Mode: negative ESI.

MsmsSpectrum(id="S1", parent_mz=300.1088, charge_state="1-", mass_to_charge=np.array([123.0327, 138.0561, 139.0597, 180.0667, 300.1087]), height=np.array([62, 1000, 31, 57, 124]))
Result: The ion is C13H18NO7-. Estimated probability 1.00. Collision energy 27.5.
Peak assignments: 138.0561 = C7H8NO2-; 180.0667 = C9H10NO3-; 300.1087 = C13H18NO7- precursor

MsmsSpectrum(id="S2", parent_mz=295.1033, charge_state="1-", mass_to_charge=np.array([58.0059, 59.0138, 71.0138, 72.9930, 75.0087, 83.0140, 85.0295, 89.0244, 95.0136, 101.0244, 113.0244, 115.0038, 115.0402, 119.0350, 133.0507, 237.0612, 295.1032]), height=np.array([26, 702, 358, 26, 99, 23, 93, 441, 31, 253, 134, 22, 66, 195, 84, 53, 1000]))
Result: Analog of Trehalose (OCC1OC(OC2OC(CO)C(O)C(O)C2O)C(O)C(O)C1O); mass difference -46.0055, -CH2O2. (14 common, 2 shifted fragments) Likely C11H20O9, observed as [M-H]-. Collision energy 27.5.
Peak assignments: 59.0138 = C2H3O2-; 71.0138 = C3H3O2-; 72.9930 = C2HO3-; 83.0140 = C4H3O2-; 85.0295 = C4H5O2-; 89.0244 = C3H5O3-; 95.0136 = C5H3O2-; 101.0244 = C4H5O3-; 113.0244 = C5H5O3-; 115.0402 = C5H7O3-; 119.0350 = C4H7O4-; 133.0507 = C5H9O4-; 295.1032 = C11H19O9- precursor

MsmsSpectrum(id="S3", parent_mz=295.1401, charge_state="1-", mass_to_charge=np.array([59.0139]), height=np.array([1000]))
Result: The ion is C12H23O8-. Estimated probability 1.00. Collision energy 27.5.
Peak assignments: 59.0139 = C2H3O2-

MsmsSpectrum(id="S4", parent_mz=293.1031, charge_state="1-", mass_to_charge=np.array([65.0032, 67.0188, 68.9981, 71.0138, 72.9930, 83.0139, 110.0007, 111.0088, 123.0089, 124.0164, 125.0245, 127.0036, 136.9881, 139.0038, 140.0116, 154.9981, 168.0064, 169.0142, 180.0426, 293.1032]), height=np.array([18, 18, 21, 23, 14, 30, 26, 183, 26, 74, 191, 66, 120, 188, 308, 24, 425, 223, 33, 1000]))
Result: Ion C15H17O6-, likely [M-H]- of C15H18O6; structure open. Estimated probability 1.00. Collision energy 27.5.
Peak assignments: 65.0032 = C4HO-; 67.0188 = C4H3O-; 68.9981 = C3HO2-; 71.0138 = C3H3O2-; 83.0139 = C4H3O2-; 111.0088 = C5H3O3-; 124.0164 = C6H4O3-•; 125.0245 = C6H5O3-; 127.0036 = C5H3O4-; 140.0116 = C6H4O4-•; 168.0064 = C7H4O5-•; 169.0142 = C7H5O5-; 293.1032 = C15H17O6- precursor

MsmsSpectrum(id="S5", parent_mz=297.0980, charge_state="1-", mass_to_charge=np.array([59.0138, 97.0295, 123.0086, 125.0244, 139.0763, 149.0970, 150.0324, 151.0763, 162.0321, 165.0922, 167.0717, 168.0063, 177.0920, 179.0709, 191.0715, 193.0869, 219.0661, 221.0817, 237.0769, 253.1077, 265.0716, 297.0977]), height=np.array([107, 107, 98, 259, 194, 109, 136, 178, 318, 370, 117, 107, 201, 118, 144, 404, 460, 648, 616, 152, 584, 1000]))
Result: The ion is C14H17O7-. Estimated probability 1.00. Collision energy 27.5.
Peak assignments: 59.0138 = C2H3O2-; 97.0295 = C5H5O2-; 125.0244 = C6H5O3-; 139.0763 = C8H11O2-; 149.0970 = C10H13O-; 150.0324 = C8H6O3-•; 151.0763 = C9H11O2-; 162.0321 = C9H6O3-•; 165.0922 = C10H13O2-; 167.0717 = C9H11O3-; 168.0063 = C7H4O5-•; 177.0920 = C11H13O2-; 179.0709 = C10H11O3-; 191.0715 = C11H11O3-; 193.0869 = C11H13O3-; 219.0661 = C12H11O4-; 221.0817 = C12H13O4-; 237.0769 = C12H13O5-; 253.1077 = C13H17O5-; 265.0716 = C13H13O6-; 297.0977 = C14H17O7- precursor

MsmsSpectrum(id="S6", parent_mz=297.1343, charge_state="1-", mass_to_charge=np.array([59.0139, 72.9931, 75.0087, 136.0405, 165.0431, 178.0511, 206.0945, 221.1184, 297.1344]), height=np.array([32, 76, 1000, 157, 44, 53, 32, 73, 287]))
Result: Ion C15H21O6-, likely [M-H]- of C15H22O6; structure open. Estimated probability 0.97. Collision energy 27.5.
Peak assignments: 72.9931 = C2HO3-; 75.0087 = C2H3O3-; 221.1184 = C13H17O3-; 297.1344 = C15H21O6- precursor

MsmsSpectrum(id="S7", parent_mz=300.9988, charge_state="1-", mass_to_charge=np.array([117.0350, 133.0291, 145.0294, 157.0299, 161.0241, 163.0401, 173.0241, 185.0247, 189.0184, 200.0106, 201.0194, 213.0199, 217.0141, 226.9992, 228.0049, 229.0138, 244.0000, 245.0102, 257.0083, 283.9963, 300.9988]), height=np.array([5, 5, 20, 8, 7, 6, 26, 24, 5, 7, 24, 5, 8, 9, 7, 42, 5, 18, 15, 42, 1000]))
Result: C14H6O8, seen as [M-H]-. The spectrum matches Ellagic acid, O=c1oc2c(O)c(O)cc3c(=O)oc4c(O)c(O)cc1c4c23 (MSI level 2). Collision energy 27.5.

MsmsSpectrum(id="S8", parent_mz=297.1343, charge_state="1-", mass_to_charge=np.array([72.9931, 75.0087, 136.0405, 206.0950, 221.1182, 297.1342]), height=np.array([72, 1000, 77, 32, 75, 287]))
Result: Ion C15H21O6-, likely [M-H]- of C15H22O6; structure open. Estimated probability 0.98. Collision energy 27.5.
Peak assignments: 72.9931 = C2HO3-; 75.0087 = C2H3O3-; 221.1182 = C13H17O3-; 297.1342 = C15H21O6- precursor

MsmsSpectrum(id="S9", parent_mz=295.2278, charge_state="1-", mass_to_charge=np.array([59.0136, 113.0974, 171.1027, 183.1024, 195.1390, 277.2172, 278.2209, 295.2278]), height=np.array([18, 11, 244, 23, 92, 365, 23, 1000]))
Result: FA 18:2;O, C18H32O3, [M-H]- (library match). Collision energy 27.5.
Peak assignments: 59.0136 = C2H3O2-; 171.1027 = C9H15O3-; 277.2172 = C18H29O2-; 295.2278 = C18H31O3- precursor

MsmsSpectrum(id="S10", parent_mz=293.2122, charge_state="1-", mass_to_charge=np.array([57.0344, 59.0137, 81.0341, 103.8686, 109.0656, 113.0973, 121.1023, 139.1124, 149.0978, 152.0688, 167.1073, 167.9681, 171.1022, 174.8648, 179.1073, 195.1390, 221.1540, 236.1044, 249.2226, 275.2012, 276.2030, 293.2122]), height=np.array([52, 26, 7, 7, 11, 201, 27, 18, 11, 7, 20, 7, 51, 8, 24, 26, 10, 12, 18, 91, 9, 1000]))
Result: Tentative: FA 18:3;O (C18H30O3, [M-H]-). The places of the oxygens and of any double bond are not determined. Collision energy 27.5.
Peak assignments: 57.0344 = C3H5O-; 59.0137 = C2H3O2-; 109.0656 = C7H9O-; 113.0973 = C7H13O-; 139.1124 = C9H15O-; 167.1073 = C10H15O2-; 179.1073 = C11H15O2-; 195.1390 = C12H19O2-; 249.2226 = C17H29O-; 275.2012 = C18H27O2-; 293.2122 = C18H29O3- precursor

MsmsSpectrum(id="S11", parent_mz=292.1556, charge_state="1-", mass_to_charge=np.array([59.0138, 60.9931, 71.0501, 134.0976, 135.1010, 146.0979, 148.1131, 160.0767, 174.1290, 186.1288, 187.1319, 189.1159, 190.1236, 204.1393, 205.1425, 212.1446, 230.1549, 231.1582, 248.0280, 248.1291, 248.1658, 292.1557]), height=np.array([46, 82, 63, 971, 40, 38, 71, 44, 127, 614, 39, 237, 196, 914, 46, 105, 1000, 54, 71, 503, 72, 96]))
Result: Ion C16H22NO4-, likely [M-H]- of C16H23NO4; structure open. Estimated probability 1.00. Collision energy 27.5.
Peak assignments: 59.0138 = C2H3O2-; 60.9931 = CHO3-; 71.0501 = C4H7O-; 134.0976 = C9H12N-; 148.1131 = C10H14N-; 160.0767 = C10H10NO-; 174.1290 = C12H16N-; 186.1288 = C13H16N-; 189.1159 = C12H15NO-•; 190.1236 = C12H16NO-; 204.1393 = C13H18NO-; 212.1446 = C15H18N-; 230.1549 = C15H20NO-; 248.1291 = C14H18NO3-; 248.1658 = C15H22NO2-; 292.1557 = C16H22NO4- precursor

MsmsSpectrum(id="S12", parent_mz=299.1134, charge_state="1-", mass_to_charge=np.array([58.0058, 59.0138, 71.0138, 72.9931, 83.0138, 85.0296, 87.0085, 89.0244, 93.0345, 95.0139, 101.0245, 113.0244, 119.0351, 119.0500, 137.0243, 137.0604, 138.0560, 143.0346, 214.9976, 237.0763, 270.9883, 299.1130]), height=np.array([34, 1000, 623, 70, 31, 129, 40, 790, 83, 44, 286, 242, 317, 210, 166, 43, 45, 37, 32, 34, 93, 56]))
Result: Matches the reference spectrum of Salidroside. Formula C14H20O7, ion [M-H]-, structure OCC1OC(OCCc2ccc(O)cc2)C(O)C(O)C1O. A positional isomer or stereoisomer could give the same spectrum. Collision energy 27.5.
Peak assignments: 59.0138 = C2H3O2-; 71.0138 = C3H3O2-; 72.9931 = C2HO3-; 83.0138 = C4H3O2-; 85.0296 = C4H5O2-; 87.0085 = C3H3O3-; 89.0244 = C3H5O3-; 95.0139 = C5H3O2-; 101.0245 = C4H5O3-; 113.0244 = C5H5O3-; 119.0351 = C4H7O4-; 119.0500 = C8H7O-; 137.0604 = C8H9O2-; 299.1130 = C14H19O7- precursor

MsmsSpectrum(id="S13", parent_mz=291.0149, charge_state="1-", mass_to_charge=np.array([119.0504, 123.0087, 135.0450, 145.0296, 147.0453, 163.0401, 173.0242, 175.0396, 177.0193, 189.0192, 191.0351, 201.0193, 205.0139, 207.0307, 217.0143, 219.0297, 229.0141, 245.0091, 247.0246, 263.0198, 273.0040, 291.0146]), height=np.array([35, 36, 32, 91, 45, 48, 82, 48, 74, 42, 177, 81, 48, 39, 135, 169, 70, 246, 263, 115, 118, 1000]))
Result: The ion is C13H7O8-. Estimated probability 1.00. Collision energy 27.5.
Peak assignments: 145.0296 = C9H5O2-; 175.0396 = C10H7O3-; 177.0193 = C9H5O4-; 191.0351 = C10H7O4-; 207.0307 = C10H7O5-; 219.0297 = C11H7O5-; 247.0246 = C12H7O6-; 263.0198 = C12H7O7-; 291.0146 = C13H7O8- precursor

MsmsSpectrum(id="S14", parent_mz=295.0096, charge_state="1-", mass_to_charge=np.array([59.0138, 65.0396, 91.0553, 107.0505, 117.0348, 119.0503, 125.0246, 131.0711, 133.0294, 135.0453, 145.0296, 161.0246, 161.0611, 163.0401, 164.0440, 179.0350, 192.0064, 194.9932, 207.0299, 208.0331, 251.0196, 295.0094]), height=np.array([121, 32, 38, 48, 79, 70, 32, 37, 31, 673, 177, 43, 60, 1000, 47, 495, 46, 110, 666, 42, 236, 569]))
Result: Ion C12H7O9-, likely [M-H]- of C12H8O9; structure open. Estimated probability 0.99. Collision energy 27.5.
Peak assignments: 117.0348 = C8H5O-; 145.0296 = C9H5O2-; 161.0246 = C9H5O3-; 163.0401 = C9H7O3-; 179.0350 = C9H7O4-; 207.0299 = C10H7O5-; 251.0196 = C11H7O7-; 295.0094 = C12H7O9- precursor

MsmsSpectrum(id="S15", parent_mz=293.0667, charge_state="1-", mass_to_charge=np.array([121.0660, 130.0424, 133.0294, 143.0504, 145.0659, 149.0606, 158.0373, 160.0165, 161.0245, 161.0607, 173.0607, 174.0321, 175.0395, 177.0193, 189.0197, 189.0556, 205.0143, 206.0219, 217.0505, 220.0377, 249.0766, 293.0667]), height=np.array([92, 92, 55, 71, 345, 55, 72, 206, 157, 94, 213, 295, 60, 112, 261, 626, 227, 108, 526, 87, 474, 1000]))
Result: Ion C14H13O7-, likely [M-H]- of C14H14O7; structure open. Estimated probability 0.98. Collision energy 27.5.
Peak assignments: 121.0660 = C8H9O-; 130.0424 = C9H6O-•; 133.0294 = C8H5O2-; 143.0504 = C10H7O-; 145.0659 = C10H9O-; 149.0606 = C9H9O2-; 158.0373 = C10H6O2-•; 161.0245 = C9H5O3-; 161.0607 = C10H9O2-; 173.0607 = C11H9O2-; 174.0321 = C10H6O3-•; 175.0395 = C10H7O3-; 177.0193 = C9H5O4-; 189.0556 = C11H9O3-; 206.0219 = C10H6O5-•; 217.0505 = C12H9O4-; 220.0377 = C11H8O5-•; 249.0766 = C13H13O5-; 293.0667 = C14H13O7- precursor

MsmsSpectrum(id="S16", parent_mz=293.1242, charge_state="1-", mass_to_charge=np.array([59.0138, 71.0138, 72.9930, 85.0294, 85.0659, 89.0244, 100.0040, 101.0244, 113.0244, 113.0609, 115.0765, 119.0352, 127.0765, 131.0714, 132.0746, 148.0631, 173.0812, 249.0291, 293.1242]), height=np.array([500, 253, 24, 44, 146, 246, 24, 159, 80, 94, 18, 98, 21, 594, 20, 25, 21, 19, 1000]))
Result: The ion is C12H21O8-. Estimated probability 1.00. Collision energy 27.5.
Peak assignments: 59.0138 = C2H3O2-; 71.0138 = C3H3O2-; 72.9930 = C2HO3-; 85.0294 = C4H5O2-; 85.0659 = C5H9O-; 89.0244 = C3H5O3-; 101.0244 = C4H5O3-; 113.0244 = C5H5O3-; 113.0609 = C6H9O2-; 119.0352 = C4H7O4-; 131.0714 = C6H11O3-; 293.1242 = C12H21O8- precursor

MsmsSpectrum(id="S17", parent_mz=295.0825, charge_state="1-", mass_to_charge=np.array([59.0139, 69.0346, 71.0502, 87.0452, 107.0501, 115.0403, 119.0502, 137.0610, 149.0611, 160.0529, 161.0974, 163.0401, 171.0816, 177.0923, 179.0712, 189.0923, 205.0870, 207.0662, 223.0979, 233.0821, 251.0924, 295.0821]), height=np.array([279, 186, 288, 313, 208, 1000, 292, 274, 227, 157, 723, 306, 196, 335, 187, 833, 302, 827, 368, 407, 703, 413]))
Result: Ion C14H15O7-, likely [M-H]- of C14H16O7; structure open. Estimated probability 0.99. Collision energy 27.5.
Peak assignments: 59.0139 = C2H3O2-; 69.0346 = C4H5O-; 71.0502 = C4H7O-; 87.0452 = C4H7O2-; 107.0501 = C7H7O-; 115.0403 = C5H7O3-; 119.0502 = C8H7O-; 137.0610 = C8H9O2-; 149.0611 = C9H9O2-; 160.0529 = C10H8O2-•; 161.0974 = C11H13O-; 163.0401 = C9H7O3-; 171.0816 = C12H11O-; 177.0923 = C11H13O2-; 179.0712 = C10H11O3-; 189.0923 = C12H13O2-; 205.0870 = C12H13O3-; 207.0662 = C11H11O4-; 223.0979 = C12H15O4-; 233.0821 = C13H13O4-; 251.0924 = C13H15O5-; 295.0821 = C14H15O7- precursor
Ranked candidates for C14H16O7 [M-H]-: CCC(C(=O)O)C1OC2OC=C(C(=O)O)C3C=CC1(O)C23 (0.25); CCC1C(=O)OC23C=CC4C(C(=O)O)C(O)OC(OC12)C43 (in silico) (0.07); not listed (0.68)

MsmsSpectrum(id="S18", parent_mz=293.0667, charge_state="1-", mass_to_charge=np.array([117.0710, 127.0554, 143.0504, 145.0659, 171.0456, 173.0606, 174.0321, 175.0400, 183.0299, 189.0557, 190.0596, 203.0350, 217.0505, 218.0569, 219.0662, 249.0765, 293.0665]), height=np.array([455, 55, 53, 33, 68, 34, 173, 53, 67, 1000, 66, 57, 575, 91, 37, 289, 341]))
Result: Ion C14H13O7-, likely [M-H]- of C14H14O7; structure open. Estimated probability 0.96. Collision energy 27.5.
Peak assignments: 117.0710 = C9H9-; 127.0554 = C10H7-; 143.0504 = C10H7O-; 171.0456 = C11H7O2-; 174.0321 = C10H6O3-•; 175.0400 = C10H7O3-; 183.0299 = C8H7O5-; 189.0557 = C11H9O3-; 203.0350 = C11H7O4-; 217.0505 = C12H9O4-; 249.0765 = C13H13O5-; 293.0665 = C14H13O7- precursor

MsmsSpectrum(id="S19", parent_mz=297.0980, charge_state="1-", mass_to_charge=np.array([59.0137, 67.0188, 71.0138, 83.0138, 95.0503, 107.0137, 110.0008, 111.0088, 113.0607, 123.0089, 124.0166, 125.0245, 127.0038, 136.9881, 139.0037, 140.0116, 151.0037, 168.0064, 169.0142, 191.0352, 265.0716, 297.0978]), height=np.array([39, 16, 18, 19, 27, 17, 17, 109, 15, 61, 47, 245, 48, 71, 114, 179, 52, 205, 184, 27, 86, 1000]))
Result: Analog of Hexyl gallate (CCCCCCOC(=O)c1cc(O)c(O)c(O)c1); mass difference +43.9898, +CO2. (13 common, 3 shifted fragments) Formula C14H18O7, [M-H]-. Treat the relationship as a lead only. Collision energy 27.5.
Peak assignments: 67.0188 = C4H3O-; 111.0088 = C5H3O3-; 124.0166 = C6H4O3-•; 125.0245 = C6H5O3-; 127.0038 = C5H3O4-; 140.0116 = C6H4O4-•; 168.0064 = C7H4O5-•; 169.0142 = C7H5O5-; 297.0978 = C14H17O7- precursor

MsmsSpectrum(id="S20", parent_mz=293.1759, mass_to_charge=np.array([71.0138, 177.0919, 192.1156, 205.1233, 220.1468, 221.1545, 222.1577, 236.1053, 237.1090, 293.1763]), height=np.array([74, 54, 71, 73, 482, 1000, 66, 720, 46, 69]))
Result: Not annotated. Collision energy 27.5.

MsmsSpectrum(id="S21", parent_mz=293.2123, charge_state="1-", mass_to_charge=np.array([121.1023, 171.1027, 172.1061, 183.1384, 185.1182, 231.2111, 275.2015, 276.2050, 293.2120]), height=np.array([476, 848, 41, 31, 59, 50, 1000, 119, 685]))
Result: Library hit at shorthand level: FA 18:3;O | C18H30O3 | [M-H]-. Collision energy 27.5.
Peak assignments: 121.1023 = C9H13-; 171.1027 = C9H15O3-; 185.1182 = C10H17O3-; 275.2015 = C18H27O2-; 293.2120 = C18H29O3- precursor

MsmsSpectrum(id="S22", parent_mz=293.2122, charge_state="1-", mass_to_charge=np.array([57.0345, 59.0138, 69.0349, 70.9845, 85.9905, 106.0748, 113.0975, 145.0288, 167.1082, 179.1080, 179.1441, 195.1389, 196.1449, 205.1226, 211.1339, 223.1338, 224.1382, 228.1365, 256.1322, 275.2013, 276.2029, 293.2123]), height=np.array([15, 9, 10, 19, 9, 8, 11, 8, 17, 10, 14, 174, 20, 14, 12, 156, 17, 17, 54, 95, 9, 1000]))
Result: C18H30O3, [M-H]-: FA 18:3;O or an isomer (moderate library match). Collision energy 27.5.
Peak assignments: 59.0138 = C2H3O2-; 179.1441 = C12H19O-; 195.1389 = C12H19O2-; 223.1338 = C13H19O3-; 275.2013 = C18H27O2-; 293.2123 = C18H29O3- precursor

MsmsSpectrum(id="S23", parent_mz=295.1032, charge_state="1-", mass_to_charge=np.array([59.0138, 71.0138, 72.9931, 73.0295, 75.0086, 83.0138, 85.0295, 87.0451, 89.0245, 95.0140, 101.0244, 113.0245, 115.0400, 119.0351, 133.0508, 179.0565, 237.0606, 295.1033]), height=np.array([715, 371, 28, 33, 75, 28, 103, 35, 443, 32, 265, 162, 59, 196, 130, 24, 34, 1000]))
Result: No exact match. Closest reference: Trehalose, OCC1OC(OC2OC(CO)C(O)C(O)C2O)C(O)C(O)C1O ([M-H]- 341.1089), shifted by -46.0055 (-CH2O2). 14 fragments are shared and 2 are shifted. Likely C11H20O9, observed as [M-H]-. Collision energy 27.5.
Peak assignments: 59.0138 = C2H3O2-; 71.0138 = C3H3O2-; 72.9931 = C2HO3-; 73.0295 = C3H5O2-; 83.0138 = C4H3O2-; 85.0295 = C4H5O2-; 89.0245 = C3H5O3-; 95.0140 = C5H3O2-; 101.0244 = C4H5O3-; 113.0245 = C5H5O3-; 115.0400 = C5H7O3-; 119.0351 = C4H7O4-; 133.0508 = C5H9O4-; 179.0565 = C6H11O6-; 295.1033 = C11H19O9- precursor

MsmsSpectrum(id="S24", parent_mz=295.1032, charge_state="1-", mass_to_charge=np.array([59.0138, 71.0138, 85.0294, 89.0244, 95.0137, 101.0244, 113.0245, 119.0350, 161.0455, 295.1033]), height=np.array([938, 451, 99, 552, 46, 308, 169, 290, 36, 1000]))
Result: The ion is C11H19O9-. Estimated probability 1.00. Collision energy 27.5.
Peak assignments: 59.0138 = C2H3O2-; 71.0138 = C3H3O2-; 85.0294 = C4H5O2-; 89.0244 = C3H5O3-; 95.0137 = C5H3O2-; 101.0244 = C4H5O3-; 113.0245 = C5H5O3-; 119.0350 = C4H7O4-; 295.1033 = C11H19O9- precursor

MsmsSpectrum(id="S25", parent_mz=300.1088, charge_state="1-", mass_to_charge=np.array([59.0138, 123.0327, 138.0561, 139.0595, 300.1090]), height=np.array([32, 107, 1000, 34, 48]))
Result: The ion is C13H18NO7-. Estimated probability 1.00. Collision energy 27.5.
Peak assignments: 123.0327 = C6H5NO2-•; 138.0561 = C7H8NO2-; 300.1090 = C13H18NO7- precursor

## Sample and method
Organism listed for the study: Toxicodendron succedaneum
Instrument: Q Exactive
Dataset: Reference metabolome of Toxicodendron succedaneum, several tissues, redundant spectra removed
